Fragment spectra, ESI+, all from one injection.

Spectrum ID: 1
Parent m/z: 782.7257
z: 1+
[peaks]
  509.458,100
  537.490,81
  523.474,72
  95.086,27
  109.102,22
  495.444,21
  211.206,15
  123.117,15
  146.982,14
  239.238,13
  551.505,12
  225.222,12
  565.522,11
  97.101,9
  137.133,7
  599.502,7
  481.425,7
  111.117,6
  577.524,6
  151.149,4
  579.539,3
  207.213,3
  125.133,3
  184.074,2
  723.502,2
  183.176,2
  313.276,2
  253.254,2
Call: Lipid: TG 45:0 (C48H92O6, [M+NH4]+). Eluted at 1657 s.
Annotated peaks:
  95.086 C7H11+
  97.101 C7H13+
  109.102 C8H13+
  111.117 C8H15+
  123.117 C9H15+
  137.133 C10H17+
  151.149 C11H19+
  211.206 C14H27O+
  225.222 C15H29O+
  239.238 C16H31O+
  495.444 C31H59O4+
  509.458 C32H61O4+
  523.474 C33H63O4+
  537.490 C34H65O4+
  551.505 C35H67O4+
  565.522 C36H69O4+

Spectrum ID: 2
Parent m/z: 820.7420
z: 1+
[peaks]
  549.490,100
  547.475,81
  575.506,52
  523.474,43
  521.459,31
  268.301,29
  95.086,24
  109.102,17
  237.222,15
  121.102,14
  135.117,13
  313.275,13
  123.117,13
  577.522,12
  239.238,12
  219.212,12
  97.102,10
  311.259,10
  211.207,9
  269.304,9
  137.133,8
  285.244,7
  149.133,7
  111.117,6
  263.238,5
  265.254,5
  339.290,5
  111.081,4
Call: The ion is C51H98NO6+. Likely class: Glycerolipids. (p = 1.00). Eluted at 1645 s.
Annotated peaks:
  95.086 C7H11+
  97.102 C7H13+
  109.102 C8H13+
  111.081 C7H11O+
  111.117 C8H15+
  121.102 C9H13+
  123.117 C9H15+
  135.117 C10H15+
  137.133 C10H17+
  149.133 C11H17+
  211.207 C14H27O+
  219.212 C16H27+
  237.222 C16H29O+
  239.238 C16H31O+
  263.238 C18H31O+
  265.254 C18H33O+
  268.301 C18H38N+
  285.244 C17H33O3+
  311.259 C19H35O3+
  313.275 C19H37O3+
  339.290 C21H39O3+
  521.459 C33H61O4+
  523.474 C33H63O4+
  547.475 C35H63O4+
  549.490 C35H65O4+
  575.506 C37H67O4+
  577.522 C37H69O4+

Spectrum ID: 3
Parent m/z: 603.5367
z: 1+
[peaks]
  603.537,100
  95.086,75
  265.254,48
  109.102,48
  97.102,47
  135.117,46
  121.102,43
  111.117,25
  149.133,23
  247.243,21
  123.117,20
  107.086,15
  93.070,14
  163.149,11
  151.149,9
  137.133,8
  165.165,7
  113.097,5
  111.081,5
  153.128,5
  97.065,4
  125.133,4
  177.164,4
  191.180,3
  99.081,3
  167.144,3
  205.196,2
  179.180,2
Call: The ion is C39H71O4+. Likely class: Glycerolipids. (p = 1.00). Eluted at 1553 s.
Annotated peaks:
  93.070 C7H9+
  95.086 C7H11+
  97.065 C6H9O+
  97.102 C7H13+
  107.086 C8H11+
  109.102 C8H13+
  111.081 C7H11O+
  111.117 C8H15+
  113.097 C7H13O+
  121.102 C9H13+
  123.117 C9H15+
  125.133 C9H17+
  135.117 C10H15+
  137.133 C10H17+
  149.133 C11H17+
  151.149 C11H19+
  153.128 C10H17O+
  163.149 C12H19+
  165.165 C12H21+
  177.164 C13H21+
  191.180 C14H23+
  247.243 C18H31+
  265.254 C18H33O+
  603.537 C39H71O4+ (precursor)

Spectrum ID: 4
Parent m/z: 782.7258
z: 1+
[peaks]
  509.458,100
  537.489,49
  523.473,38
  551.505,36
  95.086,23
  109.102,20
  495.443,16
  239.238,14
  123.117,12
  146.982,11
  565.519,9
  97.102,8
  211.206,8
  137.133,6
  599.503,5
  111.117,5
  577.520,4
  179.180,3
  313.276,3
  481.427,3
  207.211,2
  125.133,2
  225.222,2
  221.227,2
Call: Level 3: TG 45:0 | C48H92O6 | [M+NH4]+. Eluted at 1649 s.
Annotated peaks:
  95.086 C7H11+
  97.102 C7H13+
  109.102 C8H13+
  111.117 C8H15+
  123.117 C9H15+
  137.133 C10H17+
  211.206 C14H27O+
  239.238 C16H31O+
  495.443 C31H59O4+
  509.458 C32H61O4+
  523.473 C33H63O4+
  537.489 C34H65O4+
  551.505 C35H67O4+

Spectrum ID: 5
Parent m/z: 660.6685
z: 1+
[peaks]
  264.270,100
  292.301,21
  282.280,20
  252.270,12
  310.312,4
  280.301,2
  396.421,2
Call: Head-group and chain ions give ceramide: Cer 18:1;O2/26:0, C44H87NO3, [M+H-H2O]+. Eluted at 1571 s.
Annotated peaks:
  252.270 C17H34N+
  264.270 C18H34N+
  282.280 C18H36NO+
  292.301 C20H38N+
  310.312 C20H40NO+

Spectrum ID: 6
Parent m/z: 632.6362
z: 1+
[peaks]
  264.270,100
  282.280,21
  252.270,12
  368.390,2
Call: The ion is C42H82NO2+. Likely class: Sphingolipids. (p = 1.00). Eluted at 1534 s.
Annotated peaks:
  252.270 C17H34N+
  264.270 C18H34N+
  282.280 C18H36NO+

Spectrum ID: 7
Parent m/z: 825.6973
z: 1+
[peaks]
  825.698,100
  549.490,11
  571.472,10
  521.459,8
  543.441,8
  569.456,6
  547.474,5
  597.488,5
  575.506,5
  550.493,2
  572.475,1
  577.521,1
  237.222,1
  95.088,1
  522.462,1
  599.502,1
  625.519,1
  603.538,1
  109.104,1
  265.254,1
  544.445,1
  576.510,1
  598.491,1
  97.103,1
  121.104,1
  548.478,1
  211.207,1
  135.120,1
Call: Likely formula C51H94O6 ([M+Na]+, ion C51H94NaO6+). Likely class: Glycerolipids. (p = 0.98). Eluted at 1638 s.
Annotated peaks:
  211.207 C14H27O+
  237.222 C16H29O+
  265.254 C18H33O+
  521.459 C33H61O4+
  543.441 C33H60NaO4+
  547.474 C35H63O4+
  549.490 C35H65O4+
  569.456 C35H62NaO4+
  571.472 C35H64NaO4+
  575.506 C37H67O4+
  597.488 C37H66NaO4+
  599.502 C37H68NaO4+
  603.538 C39H71O4+
  625.519 C39H70NaO4+
  825.698 C51H94NaO6+ (precursor)

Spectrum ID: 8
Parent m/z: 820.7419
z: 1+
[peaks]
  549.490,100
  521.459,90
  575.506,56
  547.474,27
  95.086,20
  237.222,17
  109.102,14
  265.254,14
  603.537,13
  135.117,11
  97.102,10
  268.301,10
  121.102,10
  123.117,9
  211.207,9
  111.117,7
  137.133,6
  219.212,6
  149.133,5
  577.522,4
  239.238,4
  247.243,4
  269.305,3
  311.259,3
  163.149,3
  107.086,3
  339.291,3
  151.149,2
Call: Lipid: TG 48:2 (C51H94O6, [M+NH4]+). Sum composition; the individual chains are not resolved. Eluted at 1635 s.
Annotated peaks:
  95.086 C7H11+
  97.102 C7H13+
  109.102 C8H13+
  111.117 C8H15+
  121.102 C9H13+
  123.117 C9H15+
  135.117 C10H15+
  137.133 C10H17+
  149.133 C11H17+
  211.207 C14H27O+
  219.212 C16H27+
  237.222 C16H29O+
  265.254 C18H33O+
  268.301 C18H38N+
  521.459 C33H61O4+
  547.474 C35H63O4+
  549.490 C35H65O4+
  575.506 C37H67O4+
  577.522 C37H69O4+
  603.537 C39H71O4+

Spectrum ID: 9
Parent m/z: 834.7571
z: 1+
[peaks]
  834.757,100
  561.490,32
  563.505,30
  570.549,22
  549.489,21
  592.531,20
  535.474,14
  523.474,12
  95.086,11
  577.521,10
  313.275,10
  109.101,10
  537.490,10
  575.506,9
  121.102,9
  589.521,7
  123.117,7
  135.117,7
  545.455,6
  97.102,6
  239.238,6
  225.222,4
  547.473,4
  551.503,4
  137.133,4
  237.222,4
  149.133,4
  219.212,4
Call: The ion is C52H100NO6+. Likely class: Glycerolipids. (p = 0.99). Eluted at 1662 s.
Annotated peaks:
  95.086 C7H11+
  97.102 C7H13+
  109.101 C8H13+
  121.102 C9H13+
  123.117 C9H15+
  135.117 C10H15+
  137.133 C10H17+
  149.133 C11H17+
  219.212 C16H27+
  225.222 C15H29O+
  237.222 C16H29O+
  239.238 C16H31O+
  313.275 C19H37O3+
  523.474 C33H63O4+
  535.474 C34H63O4+
  537.490 C34H65O4+
  547.473 C35H63O4+
  549.489 C35H65O4+
  561.490 C36H65O4+
  563.505 C36H67O4+
  570.549 C35H72NO4+
  575.506 C37H67O4+
  577.521 C37H69O4+
  589.521 C38H69O4+
  592.531 C37H70NO4+
  834.757 C52H100NO6+ (precursor)

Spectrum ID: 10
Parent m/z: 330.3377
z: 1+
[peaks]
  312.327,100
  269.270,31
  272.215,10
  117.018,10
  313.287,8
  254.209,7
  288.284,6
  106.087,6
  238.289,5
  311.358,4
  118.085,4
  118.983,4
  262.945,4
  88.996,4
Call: The ion is C20H44NO2+. (p = 0.98). Eluted at 1632 s.
Annotated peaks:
  106.087 C4H12NO2+
  312.327 C20H42NO+

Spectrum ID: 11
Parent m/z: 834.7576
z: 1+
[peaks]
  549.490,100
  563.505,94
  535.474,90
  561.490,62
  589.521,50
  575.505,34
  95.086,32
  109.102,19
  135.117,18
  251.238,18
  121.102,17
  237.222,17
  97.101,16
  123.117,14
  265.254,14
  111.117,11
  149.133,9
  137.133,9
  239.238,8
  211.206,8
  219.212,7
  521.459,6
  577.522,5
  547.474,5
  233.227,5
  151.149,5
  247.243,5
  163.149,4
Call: [M+NH4]+ of TG 49:2, C52H96O6 (rule-based lipid annotation). Eluted at 1652 s.
Annotated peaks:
  95.086 C7H11+
  97.101 C7H13+
  109.102 C8H13+
  111.117 C8H15+
  121.102 C9H13+
  123.117 C9H15+
  135.117 C10H15+
  137.133 C10H17+
  149.133 C11H17+
  151.149 C11H19+
  163.149 C12H19+
  211.206 C14H27O+
  219.212 C16H27+
  233.227 C17H29+
  237.222 C16H29O+
  239.238 C16H31O+
  247.243 C18H31+
  251.238 C17H31O+
  265.254 C18H33O+
  521.459 C33H61O4+
  535.474 C34H63O4+
  547.474 C35H63O4+
  549.490 C35H65O4+
  561.490 C36H65O4+
  563.505 C36H67O4+
  575.505 C37H67O4+
  577.522 C37H69O4+
  589.521 C38H69O4+

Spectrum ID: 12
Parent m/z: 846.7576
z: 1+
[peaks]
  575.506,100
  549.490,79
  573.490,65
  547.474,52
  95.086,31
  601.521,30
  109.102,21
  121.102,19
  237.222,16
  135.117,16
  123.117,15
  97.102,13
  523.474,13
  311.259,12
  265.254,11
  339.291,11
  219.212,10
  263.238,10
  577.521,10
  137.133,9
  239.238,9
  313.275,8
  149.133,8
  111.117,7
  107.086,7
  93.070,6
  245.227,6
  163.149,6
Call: Level 3: TG 50:3 | C53H96O6 | [M+NH4]+. Eluted at 1646 s.
Annotated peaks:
  93.070 C7H9+
  95.086 C7H11+
  97.102 C7H13+
  107.086 C8H11+
  109.102 C8H13+
  111.117 C8H15+
  121.102 C9H13+
  123.117 C9H15+
  135.117 C10H15+
  137.133 C10H17+
  149.133 C11H17+
  163.149 C12H19+
  219.212 C16H27+
  237.222 C16H29O+
  239.238 C16H31O+
  245.227 C18H29+
  263.238 C18H31O+
  265.254 C18H33O+
  311.259 C19H35O3+
  313.275 C19H37O3+
  339.291 C21H39O3+
  523.474 C33H63O4+
  547.474 C35H63O4+
  549.490 C35H65O4+
  573.490 C37H65O4+
  575.506 C37H67O4+
  577.521 C37H69O4+
  601.521 C39H69O4+

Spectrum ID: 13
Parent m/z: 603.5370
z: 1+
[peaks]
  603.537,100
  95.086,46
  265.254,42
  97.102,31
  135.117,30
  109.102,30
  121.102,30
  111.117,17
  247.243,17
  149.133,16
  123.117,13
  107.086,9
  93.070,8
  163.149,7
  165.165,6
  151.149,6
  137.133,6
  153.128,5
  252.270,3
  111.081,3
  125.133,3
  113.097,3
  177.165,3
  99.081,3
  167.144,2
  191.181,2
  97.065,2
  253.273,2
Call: The ion is C39H71O4+. Likely class: Glycerolipids. (p = 1.00). Eluted at 1532 s.
Annotated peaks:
  93.070 C7H9+
  95.086 C7H11+
  97.065 C6H9O+
  97.102 C7H13+
  99.081 C6H11O+
  107.086 C8H11+
  109.102 C8H13+
  111.081 C7H11O+
  111.117 C8H15+
  113.097 C7H13O+
  121.102 C9H13+
  123.117 C9H15+
  125.133 C9H17+
  135.117 C10H15+
  137.133 C10H17+
  149.133 C11H17+
  151.149 C11H19+
  153.128 C10H17O+
  163.149 C12H19+
  165.165 C12H21+
  167.144 C11H19O+
  177.165 C13H21+
  191.181 C14H23+
  247.243 C18H31+
  265.254 C18H33O+
  603.537 C39H71O4+ (precursor)

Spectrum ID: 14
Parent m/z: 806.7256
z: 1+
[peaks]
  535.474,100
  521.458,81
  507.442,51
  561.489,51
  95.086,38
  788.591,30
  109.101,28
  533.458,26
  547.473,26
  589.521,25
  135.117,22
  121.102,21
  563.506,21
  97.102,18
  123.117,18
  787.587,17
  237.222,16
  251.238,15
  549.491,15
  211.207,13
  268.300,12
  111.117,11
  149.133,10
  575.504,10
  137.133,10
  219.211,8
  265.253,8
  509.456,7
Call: triacylglycerol; TG 47:2; C50H92O6; [M+NH4]+. Eluted at 1622 s.
Annotated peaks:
  95.086 C7H11+
  97.102 C7H13+
  109.101 C8H13+
  111.117 C8H15+
  121.102 C9H13+
  123.117 C9H15+
  135.117 C10H15+
  137.133 C10H17+
  149.133 C11H17+
  211.207 C14H27O+
  219.211 C16H27+
  237.222 C16H29O+
  251.238 C17H31O+
  265.253 C18H33O+
  268.300 C18H38N+
  507.442 C32H59O4+
  521.458 C33H61O4+
  533.458 C34H61O4+
  535.474 C34H63O4+
  547.473 C35H63O4+
  549.491 C35H65O4+
  561.489 C36H65O4+
  563.506 C36H67O4+
  575.504 C37H67O4+
  589.521 C38H69O4+

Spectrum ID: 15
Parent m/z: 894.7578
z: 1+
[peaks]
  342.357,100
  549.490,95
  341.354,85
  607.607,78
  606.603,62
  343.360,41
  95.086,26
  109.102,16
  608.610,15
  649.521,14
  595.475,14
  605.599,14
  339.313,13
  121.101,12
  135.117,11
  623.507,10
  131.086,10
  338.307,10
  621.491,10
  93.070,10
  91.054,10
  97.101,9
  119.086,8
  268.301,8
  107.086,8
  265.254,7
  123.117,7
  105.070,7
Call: [M+NH4]+ of TG 54:7, C57H96O6 (rule-based lipid annotation). Only the total of carbons and double bonds is known. Eluted at 1619 s.
Annotated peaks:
  91.054 C7H7+
  93.070 C7H9+
  95.086 C7H11+
  97.101 C7H13+
  105.070 C8H9+
  107.086 C8H11+
  109.102 C8H13+
  119.086 C9H11+
  121.101 C9H13+
  123.117 C9H15+
  131.086 C10H11+
  135.117 C10H15+
  265.254 C18H33O+
  268.301 C18H38N+
  338.307 C21H40NO2+
  549.490 C35H65O4+
  595.475 C39H63O4+
  607.607 C40H79O3+
  621.491 C41H65O4+
  623.507 C41H67O4+
  649.521 C43H69O4+

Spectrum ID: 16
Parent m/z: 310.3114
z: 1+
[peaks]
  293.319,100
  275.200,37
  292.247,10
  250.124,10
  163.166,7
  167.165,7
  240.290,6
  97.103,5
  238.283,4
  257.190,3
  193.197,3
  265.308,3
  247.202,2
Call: No confident match or formula. Eluted at 1525 s.

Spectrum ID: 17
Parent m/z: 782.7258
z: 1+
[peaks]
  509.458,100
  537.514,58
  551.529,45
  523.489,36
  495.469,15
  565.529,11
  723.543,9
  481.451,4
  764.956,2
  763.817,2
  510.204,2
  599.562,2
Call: The ion is C48H96NO6+. Likely class: Glycerolipids. (p = 0.96). Eluted at 1649 s.
Annotated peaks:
  509.458 C32H61O4+

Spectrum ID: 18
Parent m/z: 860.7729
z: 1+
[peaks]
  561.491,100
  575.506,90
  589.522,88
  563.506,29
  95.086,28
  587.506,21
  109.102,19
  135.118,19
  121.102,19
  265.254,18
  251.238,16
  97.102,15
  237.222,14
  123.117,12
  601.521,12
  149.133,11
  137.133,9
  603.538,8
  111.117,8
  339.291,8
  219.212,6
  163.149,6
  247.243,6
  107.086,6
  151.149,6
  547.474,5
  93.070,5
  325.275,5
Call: [M+NH4]+ of TG 51:3, C54H98O6 (rule-based lipid annotation). Eluted at 1655 s.
Annotated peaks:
  93.070 C7H9+
  95.086 C7H11+
  97.102 C7H13+
  107.086 C8H11+
  109.102 C8H13+
  111.117 C8H15+
  121.102 C9H13+
  123.117 C9H15+
  135.118 C10H15+
  137.133 C10H17+
  149.133 C11H17+
  151.149 C11H19+
  163.149 C12H19+
  219.212 C16H27+
  237.222 C16H29O+
  247.243 C18H31+
  251.238 C17H31O+
  265.254 C18H33O+
  325.275 C20H37O3+
  339.291 C21H39O3+
  547.474 C35H63O4+
  561.491 C36H65O4+
  563.506 C36H67O4+
  575.506 C37H67O4+
  587.506 C38H67O4+
  589.522 C38H69O4+
  601.521 C39H69O4+
  603.538 C39H71O4+

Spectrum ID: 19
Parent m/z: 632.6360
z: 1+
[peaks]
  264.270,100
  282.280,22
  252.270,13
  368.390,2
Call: Head-group and chain ions give ceramide: Cer 18:1;O2/24:0, C42H83NO3, [M+H-H2O]+. Double-bond positions are not determined. Eluted at 1525 s.
Annotated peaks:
  252.270 C17H34N+
  264.270 C18H34N+
  282.280 C18H36NO+

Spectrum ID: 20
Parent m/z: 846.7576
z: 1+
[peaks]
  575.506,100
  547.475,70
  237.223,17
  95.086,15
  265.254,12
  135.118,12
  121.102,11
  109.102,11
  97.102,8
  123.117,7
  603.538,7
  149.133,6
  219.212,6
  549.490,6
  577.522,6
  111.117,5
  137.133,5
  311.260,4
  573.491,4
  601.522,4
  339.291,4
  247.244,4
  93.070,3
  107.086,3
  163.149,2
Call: triacylglycerol; TG 50:3; C53H96O6; [M+NH4]+. Only the total of carbons and double bonds is known. Eluted at 1638 s.
Annotated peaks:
  95.086 C7H11+
  97.102 C7H13+
  109.102 C8H13+
  111.117 C8H15+
  121.102 C9H13+
  123.117 C9H15+
  135.118 C10H15+
  137.133 C10H17+
  149.133 C11H17+
  219.212 C16H27+
  237.223 C16H29O+
  265.254 C18H33O+
  311.260 C19H35O3+
  339.291 C21H39O3+
  547.475 C35H63O4+
  549.490 C35H65O4+
  573.491 C37H65O4+
  575.506 C37H67O4+
  577.522 C37H69O4+
  601.522 C39H69O4+
  603.538 C39H71O4+

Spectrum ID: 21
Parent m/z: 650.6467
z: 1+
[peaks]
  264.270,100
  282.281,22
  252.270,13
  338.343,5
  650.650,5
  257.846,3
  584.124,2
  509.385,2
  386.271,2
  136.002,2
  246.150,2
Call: Cer 18:1;O2/24:0, C42H83NO3, [M+H]+; ceramide by its class-specific fragments. Eluted at 1526 s.
Annotated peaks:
  252.270 C17H34N+
  264.270 C18H34N+
  282.281 C18H36NO+
  338.343 C22H44NO+
  650.650 C42H84NO3+ (precursor)

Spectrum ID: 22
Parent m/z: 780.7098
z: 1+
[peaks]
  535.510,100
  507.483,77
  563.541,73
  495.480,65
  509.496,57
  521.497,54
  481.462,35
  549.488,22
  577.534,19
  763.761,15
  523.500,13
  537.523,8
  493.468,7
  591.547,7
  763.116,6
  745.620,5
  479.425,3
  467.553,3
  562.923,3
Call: Tentative composition C48H94NO6+. Eluted at 1622 s.
Annotated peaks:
  481.462 C31H61O3+
  495.480 C32H63O3+
  509.496 C33H65O3+
  521.497 C34H65O3+
  535.510 C35H67O3+
  563.541 C37H71O3+

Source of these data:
Source: Homo sapiens
Instrument: LTQ Orbitrap Velos
Material: cells
Time: 48 h
Treatment: viral protein S plasmid
Strain: HEK293T
Dataset: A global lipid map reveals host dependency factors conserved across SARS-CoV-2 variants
